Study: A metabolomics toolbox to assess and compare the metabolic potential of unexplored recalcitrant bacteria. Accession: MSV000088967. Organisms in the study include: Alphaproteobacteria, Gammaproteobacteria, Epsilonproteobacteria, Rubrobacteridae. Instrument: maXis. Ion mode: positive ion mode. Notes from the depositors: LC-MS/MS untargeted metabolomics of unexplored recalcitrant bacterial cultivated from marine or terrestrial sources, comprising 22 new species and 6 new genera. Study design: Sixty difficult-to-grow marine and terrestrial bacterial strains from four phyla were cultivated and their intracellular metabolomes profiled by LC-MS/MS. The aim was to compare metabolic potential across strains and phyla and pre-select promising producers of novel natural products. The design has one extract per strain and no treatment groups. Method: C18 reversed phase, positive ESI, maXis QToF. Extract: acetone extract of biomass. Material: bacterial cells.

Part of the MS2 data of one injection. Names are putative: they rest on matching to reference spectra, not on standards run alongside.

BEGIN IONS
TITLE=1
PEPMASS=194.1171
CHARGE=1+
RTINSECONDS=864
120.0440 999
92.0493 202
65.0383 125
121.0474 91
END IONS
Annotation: Ion C11H16NO2+, likely [M+H]+ of C11H15NO2; structure open. Likely class: Benzene and substituted derivatives.
Possible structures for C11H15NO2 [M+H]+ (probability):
- Butyl anthranilate, CCCCOC(=O)c1ccccc1N, p=30%
- Isobutyl anthranilate, CC(C)COC(=O)c1ccccc1N, p=15%
- none of these, p=55%
Annotated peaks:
- 65.0383 C5H5+
- 92.0493 C6H6N+
- 120.0440 C7H6NO+ (C4H10O lost)

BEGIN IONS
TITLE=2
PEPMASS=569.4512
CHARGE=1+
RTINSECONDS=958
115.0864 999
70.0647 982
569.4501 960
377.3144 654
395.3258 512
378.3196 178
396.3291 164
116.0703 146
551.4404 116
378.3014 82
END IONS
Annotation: Ion C32H61N2O6+, likely [M+H]+ of C32H60N2O6; structure open. Likely class: Carboxylic acids and derivatives.
Annotated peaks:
- 70.0647 C4H8N+
- 115.0864 C5H11N2O+
- 116.0703 C5H10NO2+
- 377.3144 C23H41N2O2+
- 378.3014 C23H40NO3+
- 395.3258 C23H43N2O3+
- 551.4404 C32H59N2O5+ (H2O lost)
- 569.4501 C32H61N2O6+ (precursor)

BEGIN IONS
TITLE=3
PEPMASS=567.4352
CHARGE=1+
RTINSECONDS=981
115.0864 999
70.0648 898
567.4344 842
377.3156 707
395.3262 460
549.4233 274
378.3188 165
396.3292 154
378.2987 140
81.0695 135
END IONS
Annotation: Ion C32H59N2O6+; neutral C32H58N2O6, RDBE 5; structure open.
Annotated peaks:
- 70.0648 C4H8N+
- 81.0695 C6H9+
- 115.0864 C5H11N2O+
- 377.3156 C23H41N2O2+
- 378.2987 C23H40NO3+
- 395.3262 C23H43N2O3+
- 549.4233 C32H57N2O5+ (H2O lost)
- 567.4344 C32H59N2O6+ (precursor)

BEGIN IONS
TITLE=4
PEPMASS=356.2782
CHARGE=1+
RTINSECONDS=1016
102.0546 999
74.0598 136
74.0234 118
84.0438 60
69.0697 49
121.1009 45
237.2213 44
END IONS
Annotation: Ion C20H38NO4+, likely [M+H]+ of C20H37NO4; structure open. Likely class: Carboxylic acids and derivatives.
Possible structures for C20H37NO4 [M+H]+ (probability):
- 3-hydroxy-N-(2-oxooxolan-3-yl)hexadecanamide, CCCCCCCCCCCCCC(O)CC(=O)NC1CCOC1=O (in silico), p=16%
- none of these, p=84%
Annotated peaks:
- 69.0697 C5H9+
- 74.0234 C2H4NO2+
- 74.0598 C3H8NO+
- 84.0438 C4H6NO+
- 102.0546 C4H8NO2+
- 121.1009 C9H13+
- 237.2213 C16H29O+

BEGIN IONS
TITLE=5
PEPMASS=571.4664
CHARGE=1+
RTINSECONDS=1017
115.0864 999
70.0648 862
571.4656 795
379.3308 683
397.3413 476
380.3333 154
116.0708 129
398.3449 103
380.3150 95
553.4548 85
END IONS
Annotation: Ion C32H63N2O6+, likely [M+H]+ of C32H62N2O6; structure open. Likely class: Carboxylic acids and derivatives.
Annotated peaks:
- 70.0648 C4H8N+
- 115.0864 C5H11N2O+
- 116.0708 C5H10NO2+
- 379.3308 C23H43N2O2+
- 380.3150 C23H42NO3+
- 397.3413 C23H45N2O3+
- 553.4548 C32H61N2O5+ (H2O lost)
- 571.4656 C32H63N2O6+ (precursor)

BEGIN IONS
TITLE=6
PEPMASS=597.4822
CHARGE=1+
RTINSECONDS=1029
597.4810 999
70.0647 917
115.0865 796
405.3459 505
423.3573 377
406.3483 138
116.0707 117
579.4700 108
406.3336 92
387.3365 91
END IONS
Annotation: Ion C34H65N2O6+, likely [M+H]+ of C34H64N2O6; structure open. Likely class: Carboxylic acids and derivatives.
Annotated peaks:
- 70.0647 C4H8N+
- 115.0865 C5H11N2O+
- 116.0707 C5H10NO2+
- 405.3459 C25H45N2O2+
- 406.3336 C25H44NO3+
- 423.3573 C25H47N2O3+
- 579.4700 C34H63N2O5+ (H2O lost)
- 597.4810 C34H65N2O6+ (precursor)

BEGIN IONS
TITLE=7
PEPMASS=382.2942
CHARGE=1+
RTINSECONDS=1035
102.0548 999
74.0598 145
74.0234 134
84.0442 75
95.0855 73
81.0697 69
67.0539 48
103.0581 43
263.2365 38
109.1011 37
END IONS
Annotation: Ion formula C22H40NO4+; adduct and structure open. Likely class: Carboxylic acids and derivatives.
Annotated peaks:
- 67.0539 C5H7+
- 74.0234 C2H4NO2+
- 74.0598 C3H8NO+
- 81.0697 C6H9+
- 84.0442 C4H6NO+
- 95.0855 C7H11+
- 102.0548 C4H8NO2+

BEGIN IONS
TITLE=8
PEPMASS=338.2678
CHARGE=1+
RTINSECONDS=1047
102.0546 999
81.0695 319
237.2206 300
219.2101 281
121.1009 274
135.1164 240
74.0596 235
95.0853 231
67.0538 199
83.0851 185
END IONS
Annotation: [M+H]+ of FA 16:1 amide of homoserine lactone, C20H35NO3; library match, given at the level the spectrum supports. Double-bond position and branching are not determined. Class: N-acyl amide.
Annotated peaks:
- 67.0538 C5H7+
- 74.0596 C3H8NO+
- 81.0695 C6H9+
- 83.0851 C6H11+
- 95.0853 C7H11+
- 102.0546 C4H8NO2+
- 121.1009 C9H13+
- 135.1164 C10H15+
- 219.2101 C16H27+
- 237.2206 C16H29O+
